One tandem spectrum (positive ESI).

MsmsSpectrum(spectrum_id="S1", precursor_mz=341.1343, charge="1+", peak_mz=np.array([95.0492,124.0758,132.0447,154.0865,161.0964,189.0913,217.0863,231.1031,234.1127,277.1201,278.1016,281.1162,295.0911,295.1291,296.1138,305.1121,306.0962,323.0862,323.1242,323.1631,324.1076,341.1361]), h=np.array([9,9,19,10,9,10,9,9,11,13,18,11,8,19,18,23,18,19,64,8,39,100]), label=["C6H7O+","C7H10NO+","C8H6NO+","C8H12NO2+ loss of C7H9NO5","C11H13O+ loss of C4H8N2O6","C12H13O2+ loss of C3H8N2O5","C13H13O3+ loss of C2H8N2O4","","C13H16NO3+ loss of C2H5NO4","","C14H16NO5+ loss of CH5NO2","","","C14H19N2O5+ loss of CH2O2","C14H18NO6+ loss of CH3NO","","","","C15H19N2O6+ loss of H2O","","C15H18NO7+ loss of NH3","C15H21N2O7+ precursor"])
Assignment: Ion formula C15H21N2O7+; adduct and structure open. Class: Carboxylic acids and derivatives. tR 1.5 min.

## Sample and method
Source given for the study: environmental samples
Mass spectrometer: Q Exactive
Study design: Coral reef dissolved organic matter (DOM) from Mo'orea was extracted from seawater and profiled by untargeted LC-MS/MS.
Method: Q Exactive LC-MS/MS, PPL extract
Material: seawater DOM (PPL extract)
Setting: coral reef, Mo'orea
Project: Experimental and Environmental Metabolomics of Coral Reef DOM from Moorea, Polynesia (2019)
